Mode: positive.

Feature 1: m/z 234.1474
abundant (above 50% of base peak): [206.1524 [C13H20NO+ (loss of CO)]]
less abundant (10-50%): [174.1265 [C12H16N+ (loss of C2H4O2)]; 188.1418 [C13H18N+ (loss of CH2O2)]; 234.1452 [precursor]]
low abundance (below 10%): [113.0956; 122.0593 [C7H8NO+ (loss of C7H12O)]; 128.9527; 146.0953; 176.1410; 177.1468]
ID: The ion is C14H20NO2+. (p = 0.99). Elutes at 7.4 min.

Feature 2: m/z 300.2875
abundant (above 50% of base peak): [264.2668 [C18H34N+ (loss of 2 H2O)]; 282.2773 [C18H36NO+ (loss of H2O)]; 300.2878 [precursor]]
less abundant (10-50%): [163.1471 [C12H19+ (loss of C6H19NO2)]]
low abundance (below 10%): [95.0850 [C7H11+]; 109.1006; 123.1162 [C9H15+ (loss of C9H23NO2)]; 240.9850; 258.9956; 283.1712]
ID: Likely formula C18H37NO2 ([M+H]+, ion C18H38NO2+). (p = 0.96). Elutes at 7.7 min.

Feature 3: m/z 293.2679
abundant (above 50% of base peak): [124.1114 [C8H14N+ (loss of C9H19N3)]; 138.1269 [C9H16N+ (loss of C8H17N3)]; 164.1423 [C11H18N+ (loss of C6H15N3)]; 178.1580 [C12H20N+ (loss of C5H13N3)]; 236.2106 [C14H26N3+ (loss of C3H7N)]]
less abundant (10-50%): [98.0959 [C6H12N+ (loss of C11H21N3)]; 153.1376 [C9H17N2+ (loss of C8H16N2)]; 221.2000 [C14H25N2+ (loss of C3H8N2)]; 250.2261 [C15H28N3+ (loss of C2H5N)]; 293.2681 [precursor]]
ID: Likely formula C17H32N4 ([M+H]+, ion C17H33N4+). (p = 0.95). Elutes at 11.4 min.

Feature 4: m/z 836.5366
abundant (above 50% of base peak): [651.5288]
less abundant (10-50%): [93.0693 [C7H9+]; 109.1004 [C8H13+]; 131.0849 [C10H11+]; 184.0721; 207.9963; 341.3036 [C21H41O3+]]
low abundance (below 10%): [91.0537 [C7H7+]; 95.0851 [C7H11+]; 119.0849 [C9H11+]]
ID: phosphatidylserine; PS 40:6; C46H78NO10P; [M+H]+. Elutes at 2.8 min.

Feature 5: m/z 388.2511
abundant (above 50% of base peak): [133.0850 [C6H13O3+ (*CCOCCOCCO)]]
less abundant (10-50%): [177.1108 [C8H17O4+ (*CCOCCOCCOCCO)]; 371.2255 [C16H35O9+ (loss of NH3)]]
low abundance (below 10%): [221.1365; 283.1729; 327.1989 [C14H31O8+ (*OCCOCCOCCOCCOCCOCCOCCO)]]
ID: [M+NH4]+ of C16H34O9: Octaethylene glycol, OCCOCCOCCOCCOCCOCCOCCOCCO. Class: Organooxygen compounds. (p = 0.92). Elutes at 3.1 min.
Chance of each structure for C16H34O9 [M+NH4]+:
  Octaethylene glycol, OCCOCCOCCOCCOCCOCCOCCOCCO: 92%
  other: 8%

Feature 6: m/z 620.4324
abundant (above 50% of base peak): [133.0852 [C6H13O3+]; 277.2144 [C18H29O2+]]
less abundant (10-50%): [121.0641 [C8H9O+]; 147.0797 [C10H11O+]; 165.0899 [C10H13O2+]; 177.1110 [C8H17O4+]; 209.1161 [C12H17O3+]; 233.1885 [C16H25O+]]
low abundance (below 10%): [131.0695 [C6H11O3+]; 321.2406 [C20H33O3+]]
ID: Likely formula C32H58O10 ([M+NH4]+, ion C32H62NO10+). (p = 1.00). Elutes at 12.8 min.
Chance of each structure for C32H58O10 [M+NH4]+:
  Igepal CA, CC(C)(C)CC(C)(C)c1ccc(OCCOCCOCCOCCOCCOCCOCCOCCOCCO)cc1: 44%
  CCCCCCCCc1ccc(OCCOCCOCCOCCOCCOCCOCCOCCOCCO)cc1: 14%
  other: 42%

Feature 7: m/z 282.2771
abundant (above 50% of base peak): [282.2771 [precursor]]
less abundant (10-50%): [247.2402 [C18H31+ (loss of H2O + NH3)]; 265.2505 [C18H33O+ (loss of NH3)]]
low abundance (below 10%): [97.1007 [C7H13+ (loss of C11H23NO)]; 109.1006 [C8H13+ (loss of C10H23NO)]; 114.0907 [C6H12NO+ (loss of C12H24)]; 121.1005 [C9H13+ (loss of C9H23NO)]; 128.1062 [C7H14NO+ (loss of C11H22)]; 135.1159 [C10H15+ (loss of C8H21NO)]; 149.1319 [C11H17+ (loss of C7H19NO)]]
ID: [M+H]+ of C18H35NO. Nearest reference: FA 18:1 amide; the fit is partial. Elutes at 0.8 min.

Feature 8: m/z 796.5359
abundant (above 50% of base peak): [133.0851 [C6H13O3+]; 233.1882 [C16H25O+]; 277.2141 [C18H29O2+]]
less abundant (10-50%): [121.0640 [C8H9O+]; 147.0796 [C10H11O+]; 165.0898 [C10H13O2+]; 177.1109 [C8H17O4+]]
low abundance (below 10%): [131.0694 [C6H11O3+]; 149.0951 [C10H13O+]; 259.2034 [C18H27O+]]
ID: Likely formula C40H74O14 ([M+NH4]+, ion C40H78NO14+). (p = 0.92). Elutes at 12.2 min.
Chance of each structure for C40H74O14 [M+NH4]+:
  Triton X-100.13, CC(C)(C)CC(C)(C)c1ccc(OCCOCCOCCOCCOCCOCCOCCOCCOCCOCCOCCOCCOCCO)cc1: 46%
  CCCCCCCCc1ccc(OCCOCCOCCOCCOCCOCCOCCOCCOCCOCCOCCOCCOCCO)cc1: 13%
  other: 41%

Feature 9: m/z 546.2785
abundant (above 50% of base peak): [361.2716 [C23H37O3+ (loss of C3H8NO6P)]]
less abundant (10-50%): [91.0539 [C7H7+]; 95.0851 [C7H11+]; 119.0849 [C9H11+]; 121.1004 [C9H13+]; 129.0539 [C6H9O3+]; 133.1005 [C10H13+]; 203.1780 [C15H23+]; 269.2245 [C20H29+]]
low abundance (below 10%): [105.0692 [C8H9+]]
ID: The ion is C26H45NO9P+. Class: Glycerophospholipids. (p = 0.99). Elutes at 11.6 min.

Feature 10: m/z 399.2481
abundant (above 50% of base peak): [199.0715 [C6H16O5P+]]
less abundant (10-50%): [98.9837; 101.0956; 143.0095 [C2H8O5P+]; 299.1599 [C12H28O6P+ (*OP(=O)(OCCOCCCC)OCCOCCCC)]]
low abundance (below 10%): [124.9991 [C2H6O4P+]; 243.0973 [C8H20O6P+ (loss of C10H20O)]]
ID: [M+H]+ of Tri(butoxyethyl)phosphate (C18H39O7P); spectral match. O(CCCC)CCOP(=O)(OCCOCCCC)OCCOCCCC. Elutes at 12.4 min.

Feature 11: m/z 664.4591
abundant (above 50% of base peak): [133.0852 [C6H13O3+]; 233.1884 [C16H25O+]; 277.2144 [C18H29O2+]]
less abundant (10-50%): [121.0641 [C8H9O+]; 147.0796 [C10H11O+]; 165.0899 [C10H13O2+]; 177.1110 [C8H17O4+]]
low abundance (below 10%): [131.0696 [C6H11O3+]; 209.1159 [C12H17O3+]; 259.2043 [C18H27O+]]
ID: Likely formula C34H62O11 ([M+NH4]+, ion C34H66NO11+). Class: Benzene and substituted derivatives. (p = 0.97). Elutes at 12.6 min.
Chance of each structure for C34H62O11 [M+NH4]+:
  Oxtoxynol-10, CC(C)(C)CC(C)(C)c1ccc(OCCOCCOCCOCCOCCOCCOCCOCCOCCOCCO)cc1: 47%
  CCCCCCCCc1ccc(OCCOCCOCCOCCOCCOCCOCCOCCOCCOCCO)cc1: 9%
  CCCCCC(C)(C)c1ccc(OCCOCCOCCOCCOCCOCCOCCOCCOCCOCCO)cc1: 3%
  other: 41%

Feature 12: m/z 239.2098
abundant (above 50% of base peak): [239.2102 [precursor]]
less abundant (10-50%): [182.1525 [C11H20NO+ (loss of C3H7N)]; 212.9345]
low abundance (below 10%): [124.1113 [C8H14N+ (loss of C6H13NO)]; 164.1417 [C11H18N+ (loss of C3H9NO)]; 179.0915; 196.1682 [C12H22NO+ (loss of C2H5N)]; 197.1017; 221.2001 [C14H25N2+ (loss of H2O)]; 222.1836 [C14H24NO+ (loss of NH3)]]
ID: The ion is C14H27N2O+. (p = 0.95). Elutes at 0.9 min.

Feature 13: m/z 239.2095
abundant (above 50% of base peak): [239.2105 [precursor]]
less abundant (10-50%): [182.1528 [C11H20NO+ (loss of C3H7N)]; 212.9344; 222.1836 [C14H24NO+ (loss of NH3)]]
low abundance (below 10%): [124.1114 [C8H14N+ (loss of C6H13NO)]; 164.1423 [C11H18N+ (loss of C3H9NO)]; 179.0916; 196.1684 [C12H22NO+ (loss of C2H5N)]; 197.1021; 221.2007 [C14H25N2+ (loss of H2O)]]
ID: The ion is C14H27N2O+. (p = 0.95). Elutes at 2.0 min.

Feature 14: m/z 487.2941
abundant (above 50% of base peak): [319.1070 [C17H20O4P+ (loss of C12H24)]; 375.1692 [C21H28O4P+ (loss of C8H16)]]
less abundant (10-50%): [263.0444 [C13H12O4P+]]
ID: Likely formula C29H43O4P ([M+H]+, ion C29H44O4P+). Class: Organic phosphoric acids and derivatives. (p = 0.93). Elutes at 12.9 min.
Chance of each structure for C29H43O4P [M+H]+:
  CC(C)(C)c1cc2c(c(C(C)(C)C)c1)OP(=O)(O)Oc1c(cc(C(C)(C)C)cc1C(C)(C)C)C2: 33%
  CC(C)(C)c1ccc2c(C(C)(C)C)c1Cc1c(C(C)(C)C)ccc(c1C(C)(C)C)OP(=O)(O)O2: 4%
  COP1(=O)Oc2c(cc(C(C)(C)C)cc2C(C)(C)C)-c2cc(C(C)(C)C)cc(C(C)(C)C)c2O1: 4%
  CC(C)(C)c1cc2c(c(C(C)(C)C)c1)Cc1c(cc(C(C)(C)C)cc1C(C)(C)C)OP(=O)(O)O2: 4%
  other: 55%

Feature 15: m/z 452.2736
abundant (above 50% of base peak): [184.0721 [C5H15NO4P+]; 311.2562 [C19H35O3+ (loss of C2H8NO4P)]]
less abundant (10-50%): [104.1065 [C5H14NO+]; 240.0977 [C8H19NO5P+]]
low abundance (below 10%): [124.9987; 136.9989; 155.0096 [C3H8O5P+]; 157.0135; 181.0251 [C5H10O5P+]; 280.2614 [C18H34NO+ (loss of C3H9O6P)]]
ID: The ion is C21H43NO7P+. Class: Glycerophospholipids. (p = 1.00). Elutes at 15.3 min.

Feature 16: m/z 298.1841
abundant (above 50% of base peak): [103.0384 [C4H7O3+ (loss of C8H21NO4)]; 133.0851 [C6H13O3+ (loss of C6H15NO4)]; 207.1210 [C9H19O5+ (loss of C3H9NO2)]; 253.1261 [C10H21O7+ (loss of C2H7N)]]
less abundant (10-50%): [121.0851 [C5H13O3+ (loss of C7H15NO4)]; 131.0693 [C6H11O3+ (loss of C6H17NO4)]; 147.0641 [C6H11O4+ (loss of C6H17NO3)]; 235.1160 [C10H19O6+ (loss of C2H9NO)]]
low abundance (below 10%): [151.0948 [C6H15O4+ (loss of C6H13NO3)]; 163.0951 [C7H15O4+ (loss of C5H13NO3)]]
ID: Likely formula C12H24O7 ([M+NH4]+, ion C12H28NO7+). (p = 0.95). Elutes at 2.5 min.
Chance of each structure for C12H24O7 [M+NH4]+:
  CCOC(=O)COCCOCCOCCOCCO: 48%
  other: 52%

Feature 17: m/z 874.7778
abundant (above 50% of base peak): [575.4886 [C36H65NO4+•]; 577.5162 [C37H69O4+]; 601.5117; 857.7662]
less abundant (10-50%): [603.5289 [C39H71O4+]; 689.6587]
low abundance (below 10%): [573.5942 [C40H77O+]; 576.5005; 602.5227; 839.8192]
ID: The ion is C55H104NO6+. Class: Glycerolipids. (p = 1.00). Elutes at 2.9 min.

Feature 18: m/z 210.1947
abundant (above 50% of base peak): [153.1375 [C9H17N2+ (loss of C3H7N)]]
less abundant (10-50%): [98.0958 [C6H12N+ (loss of C6H12N2)]; 138.1268 [C9H16N+ (loss of C3H8N2)]; 148.1110; 149.1188 [C10H15N+•]; 150.0905; 153.1093; 164.1061; 193.1683 [C12H21N2+ (loss of NH3)]; 210.1951 [precursor]]
ID: Likely formula C12H23N3 ([M+H]+, ion C12H24N3+). (p = 0.84). Elutes at 15.0 min.

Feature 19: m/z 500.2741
abundant (above 50% of base peak): [91.0538 [C7H7+]; 93.0694 [C7H9+]; 95.0851 [C7H11+]; 105.0694 [C8H9+]; 117.0692 [C9H9+]; 119.0850 [C9H11+]; 129.0539 [C6H9O3+]; 131.0847 [C10H11+]; 359.2559 [C23H35O3+ (loss of C2H8NO4P)]]
less abundant (10-50%): [135.0797 [C9H11O+]]
ID: The ion is C25H43NO7P+. Class: Glycerophospholipids. (p = 1.00). Elutes at 12.8 min.

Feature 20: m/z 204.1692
abundant (above 50% of base peak): [187.1427 [C9H19N2O2+ (loss of NH3)]; 204.1693 [precursor]]
less abundant (10-50%): [116.0699 [C5H10NO2+ (loss of C4H12N2)]; 133.0963 [C5H13N2O2+ (loss of C4H9N)]]
low abundance (below 10%): [130.0854; 155.1168 [C8H15N2O+ (loss of CH7NO)]]
ID: The ion is C9H22N3O2+. (p = 0.99). Elutes at 6.1 min.
Chance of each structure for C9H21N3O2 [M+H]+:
  methyl N-[3-(4-aminobutylamino)propyl]carbamate, COC(=O)NCCCNCCCCN: 10%
  NCCCNCCCCNC(=O)CO (in silico): 3%
  methyl N-[4-(3-aminopropylamino)butyl]carbamate, COC(=O)NCCCCNCCCN (in silico): 3%
  other: 84%

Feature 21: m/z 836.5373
abundant (above 50% of base peak): [207.9969; 651.5272]
less abundant (10-50%): [120.9655; 341.3028 [C21H41O3+]; 629.5539; 749.4963]
low abundance (below 10%): [109.1002 [C8H13+]; 184.0730; 632.9028; 709.7395]
ID: Lipid: PS 40:6 (C46H78NO10P, [M+H]+). Elutes at 6.3 min.

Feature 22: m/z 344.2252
abundant (above 50% of base peak): [133.0850 [C6H13O3+ (*CCOCCOCCO)]]
less abundant (10-50%): [177.1107 [C8H17O4+ (*CCOCCOCCOCCO)]; 327.1986 [C14H31O8+ (loss of NH3)]]
low abundance (below 10%): [239.1478 [C10H23O6+ (*OCCOCCOCCOCCOCCO)]; 241.0993; 283.1731 [C12H27O7+ (*OCCOCCOCCOCCOCCOCCO)]]
ID: [M+NH4]+ of C14H30O8: heptaethylene glycol, OCCOCCOCCOCCOCCOCCOCCO. Class: Organooxygen compounds. (p = 0.99). Elutes at 3.1 min.
Chance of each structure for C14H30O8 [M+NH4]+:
  heptaethylene glycol, OCCOCCOCCOCCOCCOCCOCCO: 99%
  other: 1%

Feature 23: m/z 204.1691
abundant (above 50% of base peak): [187.1430 [C9H19N2O2+ (loss of NH3)]; 204.1696 [precursor]]
less abundant (10-50%): [116.0701 [C5H10NO2+ (loss of C4H12N2)]; 133.0965 [C5H13N2O2+ (loss of C4H9N)]]
low abundance (below 10%): [155.1171]
ID: The ion is C9H22N3O2+. (p = 0.99). Elutes at 7.1 min.
Chance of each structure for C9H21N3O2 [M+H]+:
  methyl N-[3-(4-aminobutylamino)propyl]carbamate, COC(=O)NCCCNCCCCN: 10%
  NCCCNCCCCNC(=O)CO (in silico): 3%
  methyl N-[4-(3-aminopropylamino)butyl]carbamate, COC(=O)NCCCCNCCCN (in silico): 3%
  other: 84%

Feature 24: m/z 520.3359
abundant (above 50% of base peak): [184.0721 [C5H15NO4P+]]
less abundant (10-50%): [104.1065 [C5H14NO+]; 520.3362 [precursor]]
low abundance (below 10%): [502.3259 [C26H49NO6P+ (loss of H2O)]]
ID: LPC 18:2, C26H50NO7P, [M+H]+; lysophosphatidylcholine by its class-specific fragments. Elutes at 16.0 min.

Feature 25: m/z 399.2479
abundant (above 50% of base peak): [199.0716 [C6H16O5P+]]
less abundant (10-50%): [98.9837 [H4O4P+]; 101.0956 [C6H13O+]; 143.0095 [C2H8O5P+]; 299.1598 [C12H28O6P+ (loss of C6H12O)]; 343.1286]
low abundance (below 10%): [124.9990 [C2H6O4P+]; 243.0976 [C8H20O6P+ (loss of C10H20O)]; 287.0662]
ID: Formula C18H39O7P, ion [M+H]+. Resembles Tri(butoxyethyl)phosphate (CCCCOCCOP(=O)(OCCOCCCC)OCCOCCCC) but not peak for peak; possibly an isomer. Elutes at 11.3 min.

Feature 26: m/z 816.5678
abundant (above 50% of base peak): [184.0722; 631.5588]
less abundant (10-50%): [185.0749]
low abundance (below 10%): [95.0848 [C7H11+]; 106.8934; 109.1007 [C8H13+]; 121.1010 [C9H13+]; 353.7592; 367.7826; 650.7140]
ID: PS 38:2, C44H82NO10P, [M+H]+; phosphatidylserine by its class-specific fragments. Elutes at 7.1 min.

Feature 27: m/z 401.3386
abundant (above 50% of base peak): [401.3387 [precursor]]
less abundant (10-50%): [175.1108 [C12H15O+]; 365.3177 [C27H41+ (loss of 2 H2O)]; 383.3284 [C27H43O+ (loss of H2O)]]
low abundance (below 10%): [95.0851 [C7H11+]; 109.1003 [C8H13+]; 135.1159 [C10H15+]; 159.1154 [C12H15+]; 173.1309 [C13H17+]; 239.1755]
ID: The ion is C27H45O2+. (p = 1.00). Elutes at 0.7 min.

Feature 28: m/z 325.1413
abundant (above 50% of base peak): [223.0739 [C15H11O2+ (loss of C5H10O2)]; 233.0582; 251.0686 [C16H11O3+ (loss of C4H10O)]; 251.1050 [C17H15O2+ (loss of C3H6O2)]]
less abundant (10-50%): [179.0845 [C14H11+ (loss of C6H10O4)]; 195.0792 [C14H11O+ (loss of C6H10O3)]]
low abundance (below 10%): [98.9749; 167.0845 [C13H11+ (loss of C7H10O4)]; 199.0628; 205.0633 [C15H9O+ (loss of C5H12O3)]]
ID: Likely formula C20H20O4 ([M+H]+, ion C20H21O4+). (p = 0.96). Elutes at 10.0 min.
Chance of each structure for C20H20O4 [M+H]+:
  diethyl (E)-2,3-diphenylbut-2-enedioate, CCOC(=O)C(=C(C(=O)OCC)c1ccccc1)c1ccccc1: 32%
  other: 68%

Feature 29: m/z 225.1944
abundant (above 50% of base peak): [225.1948 [precursor]]
less abundant (10-50%): [168.1373 [C10H18NO+ (loss of C3H7N)]; 182.1527 [C11H20NO+ (loss of C2H5N)]]
low abundance (below 10%): [122.0960 [C8H12N+ (loss of C5H13NO)]; 124.1115 [C8H14N+ (loss of C5H11NO)]; 125.0954 [C8H13O+ (loss of C5H12N2)]; 164.1423 [C11H18N+ (loss of C2H7NO)]; 197.0948; 207.1845 [C13H23N2+ (loss of H2O)]; 208.1682 [C13H22NO+ (loss of NH3)]]
ID: Likely formula C13H24N2O ([M+H]+, ion C13H25N2O+). (p = 0.78). Elutes at 8.0 min.

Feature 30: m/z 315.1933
abundant (above 50% of base peak): [187.1106 [C13H15O+ (loss of C7H12O2)]; 315.1938 [precursor]]
less abundant (10-50%): [269.1883 [C19H25O+ (loss of CH2O2)]]
low abundance (below 10%): [199.1105 [C14H15O+ (loss of C6H12O2)]; 227.1414 [C16H19O+ (loss of C4H8O2)]]
ID: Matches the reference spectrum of 1,4a-dimethyl-9-oxo-7-propan-2-yl-3,4,10,10a-tetrahydro-2H-phenanthrene-1-carboxylic acid. Formula C20H26O3, ion [M+H]+, structure CC(C)c1ccc2c(c1)C(=O)CC1C(C)(C(=O)O)CCCC21C. (Prenol lipids). Elutes at 8.6 min.

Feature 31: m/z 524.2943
abundant (above 50% of base peak): [184.0723 [C5H15NO4P+]; 339.2874 [C21H39O3+ (loss of C3H8NO6P)]]
less abundant (10-50%): [104.1066 [C5H14NO+]]
low abundance (below 10%): [95.0852 [C7H11+]; 97.1009 [C7H13+]; 106.0495; 109.1004 [C8H13+]; 121.1007 [C9H13+]; 135.1160 [C10H15+]; 352.2842]
ID: [M+H]+ of LPS 18:1, C24H46NO9P. (p = 0.95). Elutes at 14.5 min.

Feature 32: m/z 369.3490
abundant (above 50% of base peak): [369.3493 [precursor]]
less abundant (10-50%): [135.1161 [C10H15+]; 147.1160 [C11H15+]; 161.1315 [C12H17+]]
low abundance (below 10%): [109.1006 [C8H13+]; 149.1316 [C11H17+]; 175.1470 [C13H19+ (loss of C14H26)]; 215.1780 [C16H23+ (loss of C11H22)]; 243.2091 [C18H27+ (loss of C9H18)]; 259.2404 [C19H31+ (loss of C8H14)]]
ID: The ion is C27H45+. Class: Steroids and steroid derivatives. (p = 1.00). Elutes at 0.0 min.

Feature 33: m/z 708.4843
abundant (above 50% of base peak): [133.0853 [C6H13O3+]; 233.1884 [C16H25O+]; 277.2145 [C18H29O2+]]
less abundant (10-50%): [121.0641 [C8H9O+]; 147.0796 [C10H11O+]; 165.0900 [C10H13O2+]; 177.1111 [C8H17O4+]; 184.0721 [C9H12O4+•]]
low abundance (below 10%): [131.0697 [C6H11O3+]; 259.2041 [C18H27O+]]
ID: Likely formula C36H66O12 ([M+NH4]+, ion C36H70NO12+). (p = 0.90). Elutes at 12.4 min.
Chance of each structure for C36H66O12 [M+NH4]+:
  Octoxynol-11, CC(C)(C)CC(C)(C)c1ccc(OCCOCCOCCOCCOCCOCCOCCOCCOCCOCCOCCO)cc1: 44%
  CCCCCCCCc1ccc(OCCOCCOCCOCCOCCOCCOCCOCCOCCOCCOCCO)cc1: 20%
  other: 36%

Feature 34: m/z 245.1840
abundant (above 50% of base peak): [146.1166 [C7H16NO2+ (loss of C5H9NO)]]
less abundant (10-50%): [128.9527; 245.1835 [precursor]]
low abundance (below 10%): [132.1009 [C6H14NO2+ (loss of C6H11NO)]; 185.1635 [C10H21N2O+ (loss of C2H4O2)]]
ID: Likely formula C12H24N2O3 ([M+H]+, ion C12H25N2O3+). Class: Carboxylic acids and derivatives. (p = 0.98). Elutes at 5.1 min.

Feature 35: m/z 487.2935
abundant (above 50% of base peak): [375.1695 [C21H28O4P+ (loss of C8H16)]]
less abundant (10-50%): [319.1070 [C17H20O4P+ (loss of C12H24)]; 431.2314 [C25H36O4P+ (loss of C4H8)]]
ID: Likely formula C29H43O4P ([M+H]+, ion C29H44O4P+). Class: Organic phosphoric acids and derivatives. (p = 0.94). Elutes at 2.7 min.
Chance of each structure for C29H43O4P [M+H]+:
  CC(C)(C)c1cc2c(c(C(C)(C)C)c1)OP(=O)(O)Oc1c(cc(C(C)(C)C)cc1C(C)(C)C)C2: 33%
  CC(C)(C)c1ccc2c(C(C)(C)C)c1Cc1c(C(C)(C)C)ccc(c1C(C)(C)C)OP(=O)(O)O2: 4%
  COP1(=O)Oc2c(cc(C(C)(C)C)cc2C(C)(C)C)-c2cc(C(C)(C)C)cc(C(C)(C)C)c2O1: 4%
  CC(C)(C)c1cc2c(c(C(C)(C)C)c1)Cc1c(cc(C(C)(C)C)cc1C(C)(C)C)OP(=O)(O)O2: 4%
  other: 55%

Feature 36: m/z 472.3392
abundant (above 50% of base peak): [91.0539 [C7H7+]; 93.0695 [C7H9+]; 119.0850 [C9H11+]; 472.3397 [precursor]]
less abundant (10-50%): [95.0852 [C7H11+]; 105.0694 [C8H9+]; 107.0851 [C8H11+]; 121.1006 [C9H13+]; 133.1006 [C10H13+]; 144.1012 [C7H14NO2+]]
ID: The ion is C29H46NO4+. (p = 0.98). Elutes at 15.1 min.

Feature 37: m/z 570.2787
abundant (above 50% of base peak): [385.2712 [C25H37O3+ (loss of C3H8NO6P)]]
less abundant (10-50%): [93.0695 [C7H9+]; 119.0849 [C9H11+]]
low abundance (below 10%): [91.0539 [C7H7+]; 95.0852 [C7H11+]; 105.0694 [C8H9+]; 106.0492 [C3H8NO3+]; 107.0850 [C8H11+]; 131.0844 [C10H11+]; 133.1004 [C10H13+]]
ID: C28H44NO9P, seen as [M+H]+: LPS 22:6. Compound class: lysophosphatidylserine. Elutes at 11.1 min.

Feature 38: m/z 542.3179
abundant (above 50% of base peak): [146.9810 [C2H5NaO4P+]; 483.2460 [C23H41NaO7P+ (loss of C3H9N)]]
less abundant (10-50%): [337.2721 [C21H37O3+]; 359.2538 [C21H36NaO3+ (loss of C5H14NO4P)]; 542.3178 [precursor]]
low abundance (below 10%): [104.1067 [C5H14NO+]; 184.0724; 486.2807]
ID: Likely formula C26H50NO7P ([M+Na]+, ion C26H50NNaO7P+). Class: Glycerophospholipids. (p = 0.96). Elutes at 15.0 min.

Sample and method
Sample origin: Mus musculus
Preparation in this study: Modified Folch chloroform-methanol-water extraction; lipid layer in methanol; nanoUPLC HSS T3 column, 90 min gradient; Velos Orbitrap, HCD and CID, positive mode.
Run details: material: lung; method: LC-MS/MS lipidomics, HSS T3 column, Velos Orbitrap, positive mode; strain: C57BL/6J
Study: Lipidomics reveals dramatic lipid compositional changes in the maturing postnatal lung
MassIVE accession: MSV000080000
